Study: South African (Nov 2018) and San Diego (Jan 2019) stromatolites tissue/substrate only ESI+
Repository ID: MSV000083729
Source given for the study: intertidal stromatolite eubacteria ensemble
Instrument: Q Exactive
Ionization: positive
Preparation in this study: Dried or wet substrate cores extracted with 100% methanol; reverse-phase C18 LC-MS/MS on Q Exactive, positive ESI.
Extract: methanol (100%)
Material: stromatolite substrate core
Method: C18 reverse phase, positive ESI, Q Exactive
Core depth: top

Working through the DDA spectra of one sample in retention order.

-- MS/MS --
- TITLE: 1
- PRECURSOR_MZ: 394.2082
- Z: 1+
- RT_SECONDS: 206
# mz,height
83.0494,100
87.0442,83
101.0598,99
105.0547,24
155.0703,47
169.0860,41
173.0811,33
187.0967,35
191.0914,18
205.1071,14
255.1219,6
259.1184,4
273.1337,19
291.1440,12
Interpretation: Likely formula C17H28O9 ([M+NH4]+, ion C17H32NO9+). Class: Carboxylic acids and derivatives. Estimated probability 1.00.
Annotated peaks: m/z 83.0494 C5H7O+; m/z 87.0442 C4H7O2+; m/z 101.0598 C5H9O2+; m/z 105.0547 C4H9O3+; m/z 155.0703 C8H11O3+; m/z 169.0860 C9H13O3+; m/z 173.0811 C8H13O4+; m/z 187.0967 C9H15O4+; m/z 191.0914 C8H15O5+; m/z 205.1071 C9H17O5+ loss of C8H15NO4; m/z 273.1337 C13H21O6+ loss of C4H11NO3; m/z 291.1440 C13H23O7+ loss of C4H9NO2
Ranked candidates for C17H28O9 [M+NH4]+: CCC(O)CC(=O)OC(C)CC(=O)OC(C)CC(=O)OC(C)CC(=O)O (in silico): 9%; COC(=O)CC(C)OC(=O)CC(C)OC(=O)CC(C)OC(=O)CC(C)O (in silico): 3%; something else: 88%

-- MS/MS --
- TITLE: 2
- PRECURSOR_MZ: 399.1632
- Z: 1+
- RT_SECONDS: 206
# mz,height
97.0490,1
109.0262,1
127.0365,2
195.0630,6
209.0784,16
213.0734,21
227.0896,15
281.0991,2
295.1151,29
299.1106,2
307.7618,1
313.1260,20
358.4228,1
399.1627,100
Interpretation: Likely formula C17H28O9 ([M+Na]+, ion C17H28NaO9+). Class: Carboxylic acids and derivatives. Estimated probability 1.00.
Annotated peaks: m/z 127.0365 C4H8NaO3+; m/z 195.0630 C8H12NaO4+; m/z 209.0784 C9H14NaO4+ loss of C8H14O5; m/z 213.0734 C8H14NaO5+ loss of C9H14O4; m/z 227.0896 C9H16NaO5+ loss of C8H12O4; m/z 281.0991 C12H18NaO6+ loss of C5H10O3; m/z 295.1151 C13H20NaO6+ loss of C4H8O3; m/z 299.1106 C12H20NaO7+ loss of C5H8O2; m/z 313.1260 C13H22NaO7+ loss of C4H6O2; m/z 399.1627 C17H28NaO9+ precursor
Ranked candidates for C17H28O9 [M+Na]+: COC(=O)CC(C)OC(=O)CC(C)OC(=O)CC(C)OC(=O)CC(C)O (in silico): 20%; something else: 80%

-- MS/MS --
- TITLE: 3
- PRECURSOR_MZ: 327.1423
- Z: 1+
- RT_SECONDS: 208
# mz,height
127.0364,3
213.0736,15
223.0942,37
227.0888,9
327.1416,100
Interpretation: Likely formula C14H24O7 ([M+Na]+, ion C14H24NaO7+). Estimated probability 0.97.
Annotated peaks: m/z 127.0364 C4H8NaO3+; m/z 213.0736 C8H14NaO5+ loss of C6H10O2; m/z 223.0942 C10H16NaO4+ loss of C4H8O3; m/z 227.0888 C9H16NaO5+ loss of C5H8O2; m/z 327.1416 C14H24NaO7+ precursor
Ranked candidates for C14H24O7 [M+Na]+: CCOC(=O)CC(C)OC(=O)CC(C)OC(=O)CC(C)O: 23%; 6-[4-(4-hydroxybutanoyloxy)butanoyloxy]hexanoic acid, O=C(O)CCCCCOC(=O)CCCOC(=O)CCCO: 3%; something else: 74%

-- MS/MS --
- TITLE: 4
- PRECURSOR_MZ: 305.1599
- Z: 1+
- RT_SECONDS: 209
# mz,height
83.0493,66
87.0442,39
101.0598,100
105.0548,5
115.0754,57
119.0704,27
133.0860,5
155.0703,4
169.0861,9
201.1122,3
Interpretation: Likely formula C14H24O7 ([M+H]+, ion C14H25O7+). Estimated probability 0.98.
Annotated peaks: m/z 83.0493 C5H7O+; m/z 87.0442 C4H7O2+; m/z 101.0598 C5H9O2+; m/z 105.0548 C4H9O3+; m/z 115.0754 C6H11O2+ loss of C8H14O5; m/z 119.0704 C5H11O3+ loss of C9H14O4; m/z 133.0860 C6H13O3+ loss of C8H12O4; m/z 169.0861 C9H13O3+ loss of C5H12O4

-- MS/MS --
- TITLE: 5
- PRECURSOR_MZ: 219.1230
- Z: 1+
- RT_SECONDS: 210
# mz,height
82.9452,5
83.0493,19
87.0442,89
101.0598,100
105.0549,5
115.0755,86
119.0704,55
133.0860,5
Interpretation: Composition C10H19O5+; not identified further. Estimated probability 1.00.
Annotated peaks: m/z 83.0493 C5H7O+ loss of C5H12O4; m/z 87.0442 C4H7O2+ loss of C6H12O3; m/z 101.0598 C5H9O2+ loss of C5H10O3; m/z 105.0549 C4H9O3+ loss of C6H10O2; m/z 115.0755 C6H11O2+ loss of C4H8O3; m/z 119.0704 C5H11O3+ loss of C5H8O2; m/z 133.0860 C6H13O3+ loss of C4H6O2

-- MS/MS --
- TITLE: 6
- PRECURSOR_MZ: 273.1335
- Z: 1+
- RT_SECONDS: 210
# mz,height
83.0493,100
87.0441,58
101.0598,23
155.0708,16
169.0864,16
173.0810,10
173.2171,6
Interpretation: Likely formula C13H20O6 ([M+H]+, ion C13H21O6+). Estimated probability 0.83.
Annotated peaks: m/z 83.0493 C5H7O+ loss of C8H14O5; m/z 87.0441 C4H7O2+ loss of C9H14O4; m/z 101.0598 C5H9O2+ loss of C8H12O4; m/z 155.0708 C8H11O3+ loss of C5H10O3; m/z 169.0864 C9H13O3+ loss of C4H8O3; m/z 173.0810 C8H13O4+ loss of C5H8O2
Ranked candidates for C13H20O6 [M+H]+: CC1CCC(=O)OC(C)CC(=O)OC(C)CC(=O)O1 (in silico): 16%; CCC1CC(=O)OC(C)CC(=O)OC(C)CC(=O)O1: 8%; something else: 76%

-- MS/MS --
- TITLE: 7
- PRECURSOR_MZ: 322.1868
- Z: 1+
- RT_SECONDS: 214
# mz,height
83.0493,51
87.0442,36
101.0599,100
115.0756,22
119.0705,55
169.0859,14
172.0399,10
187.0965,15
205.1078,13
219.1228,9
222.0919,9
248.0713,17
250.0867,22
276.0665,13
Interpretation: Likely formula C14H24O7 ([M+NH4]+, ion C14H28NO7+). Estimated probability 0.94.
Annotated peaks: m/z 83.0493 C5H7O+; m/z 87.0442 C4H7O2+; m/z 101.0599 C5H9O2+; m/z 115.0756 C6H11O2+; m/z 119.0705 C5H11O3+; m/z 169.0859 C9H13O3+ loss of C5H15NO4; m/z 187.0965 C9H15O4+ loss of C5H13NO3; m/z 205.1078 C9H17O5+ loss of C5H11NO2; m/z 219.1228 C10H19O5+ loss of C4H9NO2

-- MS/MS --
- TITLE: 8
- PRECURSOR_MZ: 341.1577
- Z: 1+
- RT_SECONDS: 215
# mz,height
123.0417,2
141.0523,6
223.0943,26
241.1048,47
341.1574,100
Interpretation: Likely formula C15H26O7 ([M+Na]+, ion C15H26NaO7+). Estimated probability 0.97.
Annotated peaks: m/z 141.0523 C5H10NaO3+; m/z 223.0943 C10H16NaO4+ loss of C5H10O3; m/z 241.1048 C10H18NaO5+ loss of C5H8O2; m/z 341.1574 C15H26NaO7+ precursor

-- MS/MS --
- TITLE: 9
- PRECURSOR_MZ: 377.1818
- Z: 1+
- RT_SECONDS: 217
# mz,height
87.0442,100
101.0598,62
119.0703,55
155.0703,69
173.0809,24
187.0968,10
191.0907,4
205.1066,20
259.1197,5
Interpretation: Likely formula C17H28O9 ([M+H]+, ion C17H29O9+). Class: Carboxylic acids and derivatives. Estimated probability 0.98.
Annotated peaks: m/z 87.0442 C4H7O2+; m/z 101.0598 C5H9O2+; m/z 119.0703 C5H11O3+; m/z 155.0703 C8H11O3+; m/z 173.0809 C8H13O4+; m/z 187.0968 C9H15O4+ loss of C8H14O5; m/z 191.0907 C8H15O5+ loss of C9H14O4; m/z 205.1066 C9H17O5+ loss of C8H12O4

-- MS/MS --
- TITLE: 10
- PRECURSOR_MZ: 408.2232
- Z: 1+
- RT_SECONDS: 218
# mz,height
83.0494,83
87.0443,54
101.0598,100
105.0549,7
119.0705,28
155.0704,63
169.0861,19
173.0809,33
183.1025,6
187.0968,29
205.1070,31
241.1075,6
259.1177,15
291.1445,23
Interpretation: Likely formula C18H30O9 ([M+NH4]+, ion C18H34NO9+). Another ion of the same compound would help confirm this. Estimated probability 0.91.
Annotated peaks: m/z 83.0494 C5H7O+; m/z 87.0443 C4H7O2+; m/z 101.0598 C5H9O2+; m/z 105.0549 C4H9O3+; m/z 119.0705 C5H11O3+; m/z 155.0704 C8H11O3+; m/z 169.0861 C9H13O3+; m/z 173.0809 C8H13O4+; m/z 183.1025 C10H15O3+; m/z 187.0968 C9H15O4+; m/z 205.1070 C9H17O5+; m/z 259.1177 C12H19O6+ loss of C6H15NO3; m/z 291.1445 C13H23O7+ loss of C5H11NO2

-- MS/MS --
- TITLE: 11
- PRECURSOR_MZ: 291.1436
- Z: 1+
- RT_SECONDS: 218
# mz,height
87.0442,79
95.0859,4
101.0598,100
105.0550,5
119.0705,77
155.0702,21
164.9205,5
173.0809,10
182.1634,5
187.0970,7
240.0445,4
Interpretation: Likely formula C13H22O7 ([M+H]+, ion C13H23O7+). Estimated probability 0.99.
Annotated peaks: m/z 87.0442 C4H7O2+; m/z 95.0859 C7H11+ loss of C6H12O7; m/z 101.0598 C5H9O2+ loss of C8H14O5; m/z 105.0550 C4H9O3+ loss of C9H14O4; m/z 119.0705 C5H11O3+ loss of C8H12O4; m/z 155.0702 C8H11O3+ loss of C5H12O4; m/z 173.0809 C8H13O4+ loss of C5H10O3; m/z 187.0970 C9H15O4+ loss of C4H8O3
Ranked candidates for C13H22O7 [M+H]+: COC(=O)CC(C)OC(=O)CC(C)OC(=O)CC(C)O: 18%; something else: 82%

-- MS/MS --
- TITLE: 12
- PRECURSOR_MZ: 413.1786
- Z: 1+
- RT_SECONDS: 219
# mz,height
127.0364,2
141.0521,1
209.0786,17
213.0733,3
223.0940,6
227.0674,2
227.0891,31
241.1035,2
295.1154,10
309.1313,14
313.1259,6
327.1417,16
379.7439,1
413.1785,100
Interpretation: Likely formula C18H30O9 ([M+Na]+, ion C18H30NaO9+). Estimated probability 0.98.
Annotated peaks: m/z 127.0364 C4H8NaO3+; m/z 141.0521 C5H10NaO3+; m/z 209.0786 C9H14NaO4+; m/z 213.0733 C8H14NaO5+; m/z 223.0940 C10H16NaO4+ loss of C8H14O5; m/z 227.0891 C9H16NaO5+ loss of C9H14O4; m/z 295.1154 C13H20NaO6+ loss of C5H10O3; m/z 309.1313 C14H22NaO6+ loss of C4H8O3; m/z 313.1259 C13H22NaO7+ loss of C5H8O2; m/z 327.1417 C14H24NaO7+ loss of C4H6O2; m/z 413.1785 C18H30NaO9+ precursor

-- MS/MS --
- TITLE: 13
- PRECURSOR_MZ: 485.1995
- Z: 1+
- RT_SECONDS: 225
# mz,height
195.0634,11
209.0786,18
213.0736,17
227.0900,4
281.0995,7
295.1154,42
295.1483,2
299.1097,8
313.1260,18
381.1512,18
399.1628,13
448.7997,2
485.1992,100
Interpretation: Likely formula C21H34O11 ([M+Na]+, ion C21H34NaO11+). Class: Carboxylic acids and derivatives. Estimated probability 1.00.
Annotated peaks: m/z 195.0634 C8H12NaO4+; m/z 209.0786 C9H14NaO4+; m/z 213.0736 C8H14NaO5+; m/z 227.0900 C9H16NaO5+; m/z 281.0995 C12H18NaO6+; m/z 295.1154 C13H20NaO6+ loss of C8H14O5; m/z 299.1097 C12H20NaO7+ loss of C9H14O4; m/z 313.1260 C13H22NaO7+ loss of C8H12O4; m/z 381.1512 C17H26NaO8+ loss of C4H8O3; m/z 399.1628 C17H28NaO9+ loss of C4H6O2; m/z 485.1992 C21H34NaO11+ precursor
Ranked candidates for C21H34O11 [M+Na]+: COC(=O)CC(C)OC(=O)CC(C)OC(=O)CC(C)OC(=O)CC(C)OC(=O)CC(C)O (in silico): 20%; something else: 80%

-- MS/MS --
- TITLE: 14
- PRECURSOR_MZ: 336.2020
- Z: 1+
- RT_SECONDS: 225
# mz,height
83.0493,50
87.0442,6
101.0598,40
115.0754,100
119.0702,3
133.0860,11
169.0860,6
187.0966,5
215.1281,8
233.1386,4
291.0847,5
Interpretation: Likely formula C15H26O7 ([M+NH4]+, ion C15H30NO7+). Estimated probability 0.98.
Annotated peaks: m/z 83.0493 C5H7O+; m/z 87.0442 C4H7O2+; m/z 101.0598 C5H9O2+; m/z 115.0754 C6H11O2+; m/z 133.0860 C6H13O3+; m/z 169.0860 C9H13O3+ loss of C6H17NO4; m/z 187.0966 C9H15O4+ loss of C6H15NO3; m/z 215.1281 C11H19O4+ loss of C4H11NO3; m/z 233.1386 C11H21O5+ loss of C4H9NO2

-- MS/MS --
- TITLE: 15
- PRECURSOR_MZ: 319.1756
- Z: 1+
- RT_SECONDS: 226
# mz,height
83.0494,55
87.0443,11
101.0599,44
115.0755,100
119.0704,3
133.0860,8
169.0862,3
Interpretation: Likely formula C15H26O7 ([M+H]+, ion C15H27O7+). Estimated probability 0.98.
Annotated peaks: m/z 83.0494 C5H7O+; m/z 87.0443 C4H7O2+; m/z 101.0599 C5H9O2+; m/z 115.0755 C6H11O2+; m/z 133.0860 C6H13O3+ loss of C9H14O4

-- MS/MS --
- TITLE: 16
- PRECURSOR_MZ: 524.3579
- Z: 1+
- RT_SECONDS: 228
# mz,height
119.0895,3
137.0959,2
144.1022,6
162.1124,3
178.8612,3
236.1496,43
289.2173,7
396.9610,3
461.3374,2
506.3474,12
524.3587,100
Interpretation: Ion formula probably C29H50NO7+. Estimated probability 0.52.
Annotated peaks: m/z 137.0959 C9H13O+; m/z 144.1022 C7H14NO2+; m/z 162.1124 C7H16NO3+; m/z 236.1496 C10H22NO5+; m/z 289.2173 C19H29O2+; m/z 506.3474 C29H48NO6+ loss of H2O; m/z 524.3587 C29H50NO7+ precursor

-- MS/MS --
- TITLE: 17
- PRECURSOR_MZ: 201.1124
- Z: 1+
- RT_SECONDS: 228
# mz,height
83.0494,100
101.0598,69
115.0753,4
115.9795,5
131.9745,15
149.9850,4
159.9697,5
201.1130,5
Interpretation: Composition C10H17O4+; not identified further. Estimated probability 1.00.
Annotated peaks: m/z 83.0494 C5H7O+ loss of C5H10O3; m/z 101.0598 C5H9O2+ loss of C5H8O2; m/z 115.0753 C6H11O2+ loss of C4H6O2; m/z 201.1130 C10H17O4+ precursor

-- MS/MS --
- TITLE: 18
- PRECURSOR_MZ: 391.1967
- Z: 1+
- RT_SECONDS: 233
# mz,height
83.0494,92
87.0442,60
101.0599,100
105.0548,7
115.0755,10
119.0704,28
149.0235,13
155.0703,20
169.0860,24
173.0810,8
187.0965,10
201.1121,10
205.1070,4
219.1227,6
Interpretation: Likely formula C18H30O9 ([M+H]+, ion C18H31O9+). Class: Carboxylic acids and derivatives. Estimated probability 0.97.
Annotated peaks: m/z 83.0494 C5H7O+; m/z 87.0442 C4H7O2+; m/z 101.0599 C5H9O2+; m/z 105.0548 C4H9O3+; m/z 115.0755 C6H11O2+; m/z 119.0704 C5H11O3+; m/z 149.0235 C8H5O3+; m/z 155.0703 C8H11O3+; m/z 169.0860 C9H13O3+; m/z 173.0810 C8H13O4+; m/z 187.0965 C9H15O4+; m/z 201.1121 C10H17O4+ loss of C8H14O5; m/z 219.1227 C10H19O5+ loss of C8H12O4

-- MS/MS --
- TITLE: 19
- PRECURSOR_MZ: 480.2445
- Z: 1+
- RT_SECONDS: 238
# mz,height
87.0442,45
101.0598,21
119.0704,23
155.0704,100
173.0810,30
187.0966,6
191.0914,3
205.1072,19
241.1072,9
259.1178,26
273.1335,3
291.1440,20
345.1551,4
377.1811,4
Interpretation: Likely formula C21H34O11 ([M+NH4]+, ion C21H38NO11+). Class: Carboxylic acids and derivatives. Estimated probability 0.99.
Annotated peaks: m/z 87.0442 C4H7O2+; m/z 101.0598 C5H9O2+; m/z 119.0704 C5H11O3+; m/z 155.0704 C8H11O3+; m/z 173.0810 C8H13O4+; m/z 187.0966 C9H15O4+; m/z 205.1072 C9H17O5+; m/z 241.1072 C12H17O5+; m/z 259.1178 C12H19O6+; m/z 291.1440 C13H23O7+ loss of C8H15NO4; m/z 377.1811 C17H29O9+ loss of C4H9NO2
Ranked candidates for C21H34O11 [M+NH4]+: COC(=O)CC(C)OC(=O)CC(C)OC(=O)CC(C)OC(=O)CC(C)OC(=O)CC(C)O (in silico): 18%; something else: 82%

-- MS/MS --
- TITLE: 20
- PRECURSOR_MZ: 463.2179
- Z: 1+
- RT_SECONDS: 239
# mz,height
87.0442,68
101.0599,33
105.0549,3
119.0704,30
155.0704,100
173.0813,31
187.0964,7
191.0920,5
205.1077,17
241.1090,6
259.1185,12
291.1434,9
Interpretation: Likely formula C21H34O11 ([M+H]+, ion C21H35O11+). Class: Carboxylic acids and derivatives. Estimated probability 0.92.
Annotated peaks: m/z 87.0442 C4H7O2+; m/z 101.0599 C5H9O2+; m/z 119.0704 C5H11O3+; m/z 155.0704 C8H11O3+; m/z 173.0813 C8H13O4+; m/z 187.0964 C9H15O4+; m/z 191.0920 C8H15O5+; m/z 205.1077 C9H17O5+; m/z 259.1185 C12H19O6+; m/z 291.1434 C13H23O7+ loss of C8H12O4
